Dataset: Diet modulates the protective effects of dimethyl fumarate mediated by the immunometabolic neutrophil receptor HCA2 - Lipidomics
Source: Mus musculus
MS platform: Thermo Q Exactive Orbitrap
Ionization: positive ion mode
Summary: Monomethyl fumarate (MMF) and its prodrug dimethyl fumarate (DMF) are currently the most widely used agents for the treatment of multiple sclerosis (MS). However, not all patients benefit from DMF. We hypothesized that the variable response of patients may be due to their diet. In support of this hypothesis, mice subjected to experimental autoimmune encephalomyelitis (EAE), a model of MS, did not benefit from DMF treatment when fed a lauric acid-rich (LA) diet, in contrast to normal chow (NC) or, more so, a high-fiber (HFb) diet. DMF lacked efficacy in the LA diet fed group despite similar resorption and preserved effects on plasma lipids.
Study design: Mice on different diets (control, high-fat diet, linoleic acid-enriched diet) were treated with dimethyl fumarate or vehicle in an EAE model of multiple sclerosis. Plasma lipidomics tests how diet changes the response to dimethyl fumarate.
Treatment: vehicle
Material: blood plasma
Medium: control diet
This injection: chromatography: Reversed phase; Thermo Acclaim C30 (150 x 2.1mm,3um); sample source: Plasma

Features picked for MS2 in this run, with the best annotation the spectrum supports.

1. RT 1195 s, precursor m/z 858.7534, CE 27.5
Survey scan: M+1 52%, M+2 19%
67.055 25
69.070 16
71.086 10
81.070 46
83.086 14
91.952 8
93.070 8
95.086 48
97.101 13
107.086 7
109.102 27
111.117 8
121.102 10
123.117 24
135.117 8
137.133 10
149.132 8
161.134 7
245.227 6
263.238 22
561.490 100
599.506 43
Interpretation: Lipid: TG 51:4 (C54H96O6, [M+NH4]+). Only the total of carbons and double bonds is known.
Peaks: 67.055 C5H7+; 69.070 C5H9+; 71.086 C5H11+; 81.070 C6H9+; 83.086 C6H11+; 93.070 C7H9+; 95.086 C7H11+; 97.101 C7H13+; 107.086 C8H11+; 109.102 C8H13+; 111.117 C8H15+; 121.102 C9H13+; 123.117 C9H15+; 135.117 C10H15+; 137.133 C10H17+; 149.132 C11H17+; 161.134 C12H17+; 245.227 C18H29+; 263.238 C18H31O+; 561.490 C36H65O4+; 599.506 C39H67O4+

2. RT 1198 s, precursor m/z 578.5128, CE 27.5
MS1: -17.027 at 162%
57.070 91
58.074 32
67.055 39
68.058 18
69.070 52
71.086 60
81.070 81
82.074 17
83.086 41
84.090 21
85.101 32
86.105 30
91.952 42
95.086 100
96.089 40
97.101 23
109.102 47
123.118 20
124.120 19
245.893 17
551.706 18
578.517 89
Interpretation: Ion formula C36H68NO4+; adduct and structure open. Another ion of the same compound would help confirm this. (p = 0.95).
Peaks: 57.070 C4H9+; 67.055 C5H7+; 69.070 C5H9+; 71.086 C5H11+; 81.070 C6H9+; 83.086 C6H11+; 85.101 C6H13+; 95.086 C7H11+; 97.101 C7H13+; 109.102 C8H13+; 123.118 C9H15+; 578.517 C36H68NO4+ precursor

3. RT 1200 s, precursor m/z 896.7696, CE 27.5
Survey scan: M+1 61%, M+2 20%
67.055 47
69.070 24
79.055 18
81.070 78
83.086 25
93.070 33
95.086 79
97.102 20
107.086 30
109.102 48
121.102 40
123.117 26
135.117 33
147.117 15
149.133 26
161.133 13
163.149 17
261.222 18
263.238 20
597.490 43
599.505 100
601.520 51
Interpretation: Lipid: TG 54:6 (C57H98O6, [M+NH4]+). Sum composition; the individual chains are not resolved.
Peaks: 67.055 C5H7+; 69.070 C5H9+; 79.055 C6H7+; 81.070 C6H9+; 83.086 C6H11+; 93.070 C7H9+; 95.086 C7H11+; 97.102 C7H13+; 107.086 C8H11+; 109.102 C8H13+; 121.102 C9H13+; 123.117 C9H15+; 135.117 C10H15+; 147.117 C11H15+; 149.133 C11H17+; 161.133 C12H17+; 163.149 C12H19+; 261.222 C18H29O+; 263.238 C18H31O+; 597.490 C39H65O4+; 599.505 C39H67O4+; 601.520 C39H69O4+

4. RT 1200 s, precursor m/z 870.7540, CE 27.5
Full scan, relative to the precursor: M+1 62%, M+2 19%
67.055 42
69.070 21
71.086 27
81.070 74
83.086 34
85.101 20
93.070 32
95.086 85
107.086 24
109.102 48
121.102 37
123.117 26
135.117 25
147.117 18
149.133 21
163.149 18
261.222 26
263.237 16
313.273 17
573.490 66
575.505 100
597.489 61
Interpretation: Level 3: TG 52:5 | C55H96O6 | [M+NH4]+. Only the total of carbons and double bonds is known.
Peaks: 67.055 C5H7+; 69.070 C5H9+; 71.086 C5H11+; 81.070 C6H9+; 83.086 C6H11+; 85.101 C6H13+; 93.070 C7H9+; 95.086 C7H11+; 107.086 C8H11+; 109.102 C8H13+; 121.102 C9H13+; 123.117 C9H15+; 135.117 C10H15+; 147.117 C11H15+; 149.133 C11H17+; 163.149 C12H19+; 261.222 C18H29O+; 263.237 C18H31O+; 313.273 C19H37O3+; 573.490 C37H65O4+; 575.505 C37H67O4+; 597.489 C39H65O4+

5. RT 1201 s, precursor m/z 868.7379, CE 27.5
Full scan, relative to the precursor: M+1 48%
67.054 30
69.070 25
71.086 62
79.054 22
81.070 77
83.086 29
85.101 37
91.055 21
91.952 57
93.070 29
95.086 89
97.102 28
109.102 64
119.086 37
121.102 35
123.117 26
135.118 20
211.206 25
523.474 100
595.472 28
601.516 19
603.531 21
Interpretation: Likely formula C55H94O6 ([M+NH4]+, ion C55H98NO6+). Class: Glycerolipids. (p = 0.97).
Peaks: 67.054 C5H7+; 69.070 C5H9+; 71.086 C5H11+; 79.054 C6H7+; 81.070 C6H9+; 83.086 C6H11+; 85.101 C6H13+; 91.055 C7H7+; 93.070 C7H9+; 95.086 C7H11+; 97.102 C7H13+; 109.102 C8H13+; 119.086 C9H11+; 121.102 C9H13+; 123.117 C9H15+; 135.118 C10H15+; 211.206 C14H27O+; 523.474 C33H63O4+; 595.472 C39H63O4+

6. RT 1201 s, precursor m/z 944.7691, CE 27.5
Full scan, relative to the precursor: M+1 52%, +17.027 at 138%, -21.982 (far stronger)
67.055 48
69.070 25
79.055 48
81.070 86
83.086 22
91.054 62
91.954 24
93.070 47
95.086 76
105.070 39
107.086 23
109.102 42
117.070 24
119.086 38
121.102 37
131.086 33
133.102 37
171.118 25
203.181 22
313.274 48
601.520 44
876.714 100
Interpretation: Ion formula C61H102NO6+; adduct and structure open. Class: Glycerolipids. (p = 1.00).
Peaks: 67.055 C5H7+; 69.070 C5H9+; 79.055 C6H7+; 81.070 C6H9+; 83.086 C6H11+; 91.054 C7H7+; 93.070 C7H9+; 95.086 C7H11+; 105.070 C8H9+; 107.086 C8H11+; 109.102 C8H13+; 117.070 C9H9+; 119.086 C9H11+; 121.102 C9H13+; 131.086 C10H11+; 133.102 C10H13+; 171.118 C13H15+; 203.181 C15H23+; 313.274 C19H37O3+; 601.520 C39H69O4+; 876.714 C56H94NO6+ (loss of C5H8)

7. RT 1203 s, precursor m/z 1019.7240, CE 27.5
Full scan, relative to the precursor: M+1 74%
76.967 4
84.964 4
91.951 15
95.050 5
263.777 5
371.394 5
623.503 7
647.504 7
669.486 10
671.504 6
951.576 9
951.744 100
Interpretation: No confident match or formula.

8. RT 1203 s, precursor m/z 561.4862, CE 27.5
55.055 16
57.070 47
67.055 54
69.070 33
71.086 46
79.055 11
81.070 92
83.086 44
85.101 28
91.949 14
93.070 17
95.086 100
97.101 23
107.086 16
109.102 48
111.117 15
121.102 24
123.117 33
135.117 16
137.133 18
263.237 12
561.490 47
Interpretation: Ion formula C36H65O4+; adduct and structure open. (p = 1.00).
Peaks: 55.055 C4H7+; 57.070 C4H9+; 67.055 C5H7+; 69.070 C5H9+; 71.086 C5H11+; 79.055 C6H7+; 81.070 C6H9+; 83.086 C6H11+; 85.101 C6H13+; 93.070 C7H9+; 95.086 C7H11+; 97.101 C7H13+; 107.086 C8H11+; 109.102 C8H13+; 111.117 C8H15+; 121.102 C9H13+; 123.117 C9H15+; 135.117 C10H15+; 137.133 C10H17+; 263.237 C18H31O+; 561.490 C36H65O4+ precursor

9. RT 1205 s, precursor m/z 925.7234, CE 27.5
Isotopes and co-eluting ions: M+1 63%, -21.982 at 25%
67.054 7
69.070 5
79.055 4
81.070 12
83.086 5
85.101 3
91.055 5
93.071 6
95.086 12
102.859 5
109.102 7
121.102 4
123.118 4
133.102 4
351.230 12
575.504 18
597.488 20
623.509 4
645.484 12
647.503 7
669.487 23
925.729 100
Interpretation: Likely formula C59H98O6 ([M+Na]+, ion C59H98NaO6+). Class: Glycerolipids. (p = 0.93).
Peaks: 67.054 C5H7+; 69.070 C5H9+; 79.055 C6H7+; 81.070 C6H9+; 83.086 C6H11+; 85.101 C6H13+; 91.055 C7H7+; 93.071 C7H9+; 95.086 C7H11+; 109.102 C8H13+; 121.102 C9H13+; 123.118 C9H15+; 133.102 C10H13+; 351.230 C22H32NaO2+; 623.509 C41H67O4+; 645.484 C41H66NaO4+; 669.487 C43H66NaO4+; 925.729 C59H98NaO6+ precursor

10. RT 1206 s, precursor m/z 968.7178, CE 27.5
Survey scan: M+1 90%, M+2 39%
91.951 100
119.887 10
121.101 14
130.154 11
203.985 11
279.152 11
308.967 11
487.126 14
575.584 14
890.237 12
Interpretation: No annotation.

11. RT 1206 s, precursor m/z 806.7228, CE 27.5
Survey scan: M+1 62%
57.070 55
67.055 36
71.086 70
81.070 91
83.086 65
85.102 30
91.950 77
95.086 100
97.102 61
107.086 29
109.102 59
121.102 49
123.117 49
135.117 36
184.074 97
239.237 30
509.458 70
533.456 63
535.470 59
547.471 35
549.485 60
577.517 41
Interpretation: triacylglycerol; TG 47:2; C50H92O6; [M+NH4]+.
Peaks: 57.070 C4H9+; 67.055 C5H7+; 71.086 C5H11+; 81.070 C6H9+; 83.086 C6H11+; 85.102 C6H13+; 95.086 C7H11+; 97.102 C7H13+; 107.086 C8H11+; 109.102 C8H13+; 121.102 C9H13+; 123.117 C9H15+; 135.117 C10H15+; 239.237 C16H31O+; 509.458 C32H61O4+; 533.456 C34H61O4+; 535.470 C34H63O4+; 547.471 C35H63O4+; 577.517 C37H69O4+

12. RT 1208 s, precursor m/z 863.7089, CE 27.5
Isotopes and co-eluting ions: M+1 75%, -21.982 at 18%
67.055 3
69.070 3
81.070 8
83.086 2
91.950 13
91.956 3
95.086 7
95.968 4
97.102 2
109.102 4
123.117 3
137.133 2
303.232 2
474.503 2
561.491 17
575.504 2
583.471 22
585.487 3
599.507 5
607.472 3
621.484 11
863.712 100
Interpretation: Likely formula C54H96O6 ([M+Na]+, ion C54H96NaO6+). (p = 0.97).
Peaks: 67.055 C5H7+; 69.070 C5H9+; 81.070 C6H9+; 83.086 C6H11+; 95.086 C7H11+; 97.102 C7H13+; 109.102 C8H13+; 123.117 C9H15+; 137.133 C10H17+; 607.472 C38H64NaO4+; 621.484 C39H66NaO4+; 863.712 C54H96NaO6+ precursor

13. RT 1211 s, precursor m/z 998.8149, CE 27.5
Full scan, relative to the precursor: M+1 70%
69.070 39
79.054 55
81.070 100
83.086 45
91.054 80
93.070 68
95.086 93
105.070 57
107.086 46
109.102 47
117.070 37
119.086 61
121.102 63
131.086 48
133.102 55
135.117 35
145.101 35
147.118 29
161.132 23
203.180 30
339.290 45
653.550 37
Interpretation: Ion formula probably C65H108NO6+.
Peaks: 69.070 C5H9+; 79.054 C6H7+; 81.070 C6H9+; 83.086 C6H11+; 91.054 C7H7+; 93.070 C7H9+; 95.086 C7H11+; 105.070 C8H9+; 107.086 C8H11+; 109.102 C8H13+; 117.070 C9H9+; 119.086 C9H11+; 121.102 C9H13+; 131.086 C10H11+; 133.102 C10H13+; 135.117 C10H15+; 145.101 C11H13+; 147.118 C11H15+; 161.132 C12H17+; 203.180 C15H23+; 339.290 C21H39O3+; 653.550 C43H73O4+

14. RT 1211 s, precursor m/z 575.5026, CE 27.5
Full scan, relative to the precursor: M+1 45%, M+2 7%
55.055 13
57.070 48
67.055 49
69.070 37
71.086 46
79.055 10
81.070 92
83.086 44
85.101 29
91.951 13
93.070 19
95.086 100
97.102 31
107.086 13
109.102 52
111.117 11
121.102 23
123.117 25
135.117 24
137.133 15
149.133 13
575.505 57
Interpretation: Ion formula C37H67O4+; adduct and structure open. Class: Glycerolipids. (p = 1.00).
Peaks: 55.055 C4H7+; 57.070 C4H9+; 67.055 C5H7+; 69.070 C5H9+; 71.086 C5H11+; 79.055 C6H7+; 81.070 C6H9+; 83.086 C6H11+; 85.101 C6H13+; 93.070 C7H9+; 95.086 C7H11+; 97.102 C7H13+; 107.086 C8H11+; 109.102 C8H13+; 111.117 C8H15+; 121.102 C9H13+; 123.117 C9H15+; 135.117 C10H15+; 137.133 C10H17+; 149.133 C11H17+; 575.505 C37H67O4+ precursor

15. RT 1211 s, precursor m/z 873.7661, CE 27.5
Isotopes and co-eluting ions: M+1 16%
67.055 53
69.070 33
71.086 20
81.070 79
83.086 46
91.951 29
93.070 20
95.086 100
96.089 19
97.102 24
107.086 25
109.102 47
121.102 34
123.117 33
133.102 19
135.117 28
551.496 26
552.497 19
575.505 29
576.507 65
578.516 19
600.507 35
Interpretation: Ion formula C54H101N2O6+; adduct and structure open. Another ion of the same compound would help confirm this. (p = 0.95).
Peaks: 67.055 C5H7+; 69.070 C5H9+; 71.086 C5H11+; 81.070 C6H9+; 83.086 C6H11+; 93.070 C7H9+; 95.086 C7H11+; 97.102 C7H13+; 107.086 C8H11+; 109.102 C8H13+; 121.102 C9H13+; 123.117 C9H15+; 133.102 C10H13+; 135.117 C10H15+; 552.497 C34H66NO4+; 578.516 C36H68NO4+

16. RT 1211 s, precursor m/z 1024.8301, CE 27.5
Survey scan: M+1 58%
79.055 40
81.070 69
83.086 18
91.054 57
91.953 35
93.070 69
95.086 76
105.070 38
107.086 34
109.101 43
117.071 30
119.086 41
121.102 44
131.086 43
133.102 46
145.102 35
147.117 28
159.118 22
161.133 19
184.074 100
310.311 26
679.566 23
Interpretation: Formula only (level 4): ion C67H110NO6+; adduct uncertain.
Peaks: 79.055 C6H7+; 81.070 C6H9+; 83.086 C6H11+; 91.054 C7H7+; 93.070 C7H9+; 95.086 C7H11+; 105.070 C8H9+; 107.086 C8H11+; 109.101 C8H13+; 117.071 C9H9+; 119.086 C9H11+; 121.102 C9H13+; 131.086 C10H11+; 133.102 C10H13+; 145.102 C11H13+; 147.117 C11H15+; 159.118 C12H15+; 161.133 C12H17+; 310.311 C20H40NO+; 679.566 C45H75O4+

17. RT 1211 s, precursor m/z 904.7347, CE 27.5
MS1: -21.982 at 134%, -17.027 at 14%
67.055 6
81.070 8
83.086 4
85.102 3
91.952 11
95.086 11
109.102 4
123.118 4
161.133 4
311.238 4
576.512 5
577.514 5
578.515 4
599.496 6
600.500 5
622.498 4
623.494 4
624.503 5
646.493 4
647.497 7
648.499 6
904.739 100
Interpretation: Ion formula C56H99NNaO6+; adduct and structure open. Another ion of the same compound would help confirm this. (p = 0.90).
Peaks: 67.055 C5H7+; 81.070 C6H9+; 83.086 C6H11+; 85.102 C6H13+; 95.086 C7H11+; 109.102 C8H13+; 123.118 C9H15+; 161.133 C12H17+; 577.514 C35H70NaO4+; 648.499 C40H67NNaO4+; 904.739 C56H99NNaO6+ precursor

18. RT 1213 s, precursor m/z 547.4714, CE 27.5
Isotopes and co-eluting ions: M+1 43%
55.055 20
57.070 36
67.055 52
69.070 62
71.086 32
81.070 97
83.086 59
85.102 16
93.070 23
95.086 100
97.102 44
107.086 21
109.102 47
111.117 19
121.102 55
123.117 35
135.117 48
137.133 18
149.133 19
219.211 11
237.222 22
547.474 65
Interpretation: Likely formula C35H64O5 ([M+H-H2O]+, ion C35H63O4+). Class: Glycerolipids. (p = 0.95).
Peaks: 55.055 C4H7+; 57.070 C4H9+; 67.055 C5H7+; 69.070 C5H9+; 71.086 C5H11+; 81.070 C6H9+; 83.086 C6H11+; 85.102 C6H13+; 93.070 C7H9+; 95.086 C7H11+; 97.102 C7H13+; 107.086 C8H11+; 109.102 C8H13+; 111.117 C8H15+; 121.102 C9H13+; 123.117 C9H15+; 135.117 C10H15+; 137.133 C10H17+; 149.133 C11H17+; 219.211 C16H27+; 237.222 C16H29O+; 547.474 C35H63O4+ precursor

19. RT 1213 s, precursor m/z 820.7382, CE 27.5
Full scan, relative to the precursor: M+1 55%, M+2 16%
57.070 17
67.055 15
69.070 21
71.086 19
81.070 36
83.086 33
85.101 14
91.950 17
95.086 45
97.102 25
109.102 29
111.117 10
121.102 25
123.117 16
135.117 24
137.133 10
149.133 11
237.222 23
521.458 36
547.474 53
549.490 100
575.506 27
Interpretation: [M+NH4]+ of TG 48:2, C51H94O6 (rule-based lipid annotation).
Peaks: 57.070 C4H9+; 67.055 C5H7+; 69.070 C5H9+; 71.086 C5H11+; 81.070 C6H9+; 83.086 C6H11+; 85.101 C6H13+; 95.086 C7H11+; 97.102 C7H13+; 109.102 C8H13+; 111.117 C8H15+; 121.102 C9H13+; 123.117 C9H15+; 135.117 C10H15+; 137.133 C10H17+; 149.133 C11H17+; 237.222 C16H29O+; 521.458 C33H61O4+; 547.474 C35H63O4+; 549.490 C35H65O4+; 575.506 C37H67O4+

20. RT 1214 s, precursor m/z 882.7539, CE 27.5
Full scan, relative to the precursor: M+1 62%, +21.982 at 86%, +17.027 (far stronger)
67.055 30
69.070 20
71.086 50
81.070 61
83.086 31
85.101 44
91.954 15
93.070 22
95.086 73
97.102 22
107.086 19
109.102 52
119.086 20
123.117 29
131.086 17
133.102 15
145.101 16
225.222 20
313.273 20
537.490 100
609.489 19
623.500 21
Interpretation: Lipid: TG 53:6 (C56H96O6, [M+NH4]+). Only the total of carbons and double bonds is known.
Peaks: 67.055 C5H7+; 69.070 C5H9+; 71.086 C5H11+; 81.070 C6H9+; 83.086 C6H11+; 85.101 C6H13+; 93.070 C7H9+; 95.086 C7H11+; 97.102 C7H13+; 107.086 C8H11+; 109.102 C8H13+; 119.086 C9H11+; 123.117 C9H15+; 131.086 C10H11+; 133.102 C10H13+; 145.101 C11H13+; 225.222 C15H29O+; 313.273 C19H37O3+; 537.490 C34H65O4+; 609.489 C40H65O4+; 623.500 C41H67O4+

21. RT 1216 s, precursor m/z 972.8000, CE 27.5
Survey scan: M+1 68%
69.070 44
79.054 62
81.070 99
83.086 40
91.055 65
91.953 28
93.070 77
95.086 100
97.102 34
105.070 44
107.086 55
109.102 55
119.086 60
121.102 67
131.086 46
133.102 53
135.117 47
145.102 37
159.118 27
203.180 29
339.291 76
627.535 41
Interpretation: triacylglycerol; TG 60:10; C63H102O6; [M+NH4]+. Only the total of carbons and double bonds is known.
Peaks: 69.070 C5H9+; 79.054 C6H7+; 81.070 C6H9+; 83.086 C6H11+; 91.055 C7H7+; 93.070 C7H9+; 95.086 C7H11+; 97.102 C7H13+; 105.070 C8H9+; 107.086 C8H11+; 109.102 C8H13+; 119.086 C9H11+; 121.102 C9H13+; 131.086 C10H11+; 133.102 C10H13+; 135.117 C10H15+; 145.102 C11H13+; 159.118 C12H15+; 203.180 C15H23+; 339.291 C21H39O3+; 627.535 C41H71O4+

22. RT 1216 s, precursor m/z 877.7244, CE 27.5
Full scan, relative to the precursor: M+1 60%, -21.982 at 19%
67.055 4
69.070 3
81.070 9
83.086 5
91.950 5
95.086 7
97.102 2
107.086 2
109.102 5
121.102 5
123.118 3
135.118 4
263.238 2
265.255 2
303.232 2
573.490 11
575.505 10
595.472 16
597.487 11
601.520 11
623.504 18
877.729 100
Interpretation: Likely formula C55H98O6 ([M+Na]+, ion C55H98NaO6+). Class: Glycerolipids. (p = 0.95).
Peaks: 67.055 C5H7+; 69.070 C5H9+; 81.070 C6H9+; 83.086 C6H11+; 95.086 C7H11+; 97.102 C7H13+; 107.086 C8H11+; 109.102 C8H13+; 121.102 C9H13+; 123.118 C9H15+; 135.118 C10H15+; 263.238 C18H31O+; 265.255 C18H33O+; 877.729 C55H98NaO6+ precursor

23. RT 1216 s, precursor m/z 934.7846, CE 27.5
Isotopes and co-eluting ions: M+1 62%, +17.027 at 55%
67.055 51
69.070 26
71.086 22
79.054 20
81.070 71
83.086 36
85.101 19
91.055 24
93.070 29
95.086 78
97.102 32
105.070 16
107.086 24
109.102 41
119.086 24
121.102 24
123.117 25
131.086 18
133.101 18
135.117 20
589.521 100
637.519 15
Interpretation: [M+NH4]+ of TG 57:8, C60H100O6 (rule-based lipid annotation).
Peaks: 67.055 C5H7+; 69.070 C5H9+; 71.086 C5H11+; 79.054 C6H7+; 81.070 C6H9+; 83.086 C6H11+; 85.101 C6H13+; 91.055 C7H7+; 93.070 C7H9+; 95.086 C7H11+; 97.102 C7H13+; 105.070 C8H9+; 107.086 C8H11+; 109.102 C8H13+; 119.086 C9H11+; 121.102 C9H13+; 123.117 C9H15+; 131.086 C10H11+; 133.101 C10H13+; 135.117 C10H15+; 589.521 C38H69O4+; 637.519 C42H69O4+

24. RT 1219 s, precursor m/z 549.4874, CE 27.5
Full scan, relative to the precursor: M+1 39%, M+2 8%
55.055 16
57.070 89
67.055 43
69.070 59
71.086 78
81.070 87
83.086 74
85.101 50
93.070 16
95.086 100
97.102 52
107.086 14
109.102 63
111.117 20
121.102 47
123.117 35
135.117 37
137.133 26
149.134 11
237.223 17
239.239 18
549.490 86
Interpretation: Ion formula C35H65O4+; adduct and structure open. Class: Glycerolipids. (p = 1.00).
Peaks: 55.055 C4H7+; 57.070 C4H9+; 67.055 C5H7+; 69.070 C5H9+; 71.086 C5H11+; 81.070 C6H9+; 83.086 C6H11+; 85.101 C6H13+; 93.070 C7H9+; 95.086 C7H11+; 97.102 C7H13+; 107.086 C8H11+; 109.102 C8H13+; 111.117 C8H15+; 121.102 C9H13+; 123.117 C9H15+; 135.117 C10H15+; 137.133 C10H17+; 149.134 C11H17+; 237.223 C16H29O+; 239.239 C16H31O+; 549.490 C35H65O4+ precursor

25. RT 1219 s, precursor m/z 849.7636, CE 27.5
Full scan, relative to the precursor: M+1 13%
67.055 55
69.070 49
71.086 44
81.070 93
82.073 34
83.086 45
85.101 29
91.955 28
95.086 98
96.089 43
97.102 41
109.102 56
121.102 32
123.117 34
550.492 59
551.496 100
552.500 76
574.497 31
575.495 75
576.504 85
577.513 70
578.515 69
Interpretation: Ion formula C52H101N2O6+; adduct and structure open. Another ion of the same compound would help confirm this. (p = 0.94).
Peaks: 67.055 C5H7+; 69.070 C5H9+; 71.086 C5H11+; 81.070 C6H9+; 83.086 C6H11+; 85.101 C6H13+; 95.086 C7H11+; 97.102 C7H13+; 109.102 C8H13+; 121.102 C9H13+; 123.117 C9H15+; 552.500 C34H66NO4+; 576.504 C36H66NO4+; 577.513 C32H69N2O6+; 578.515 C36H68NO4+
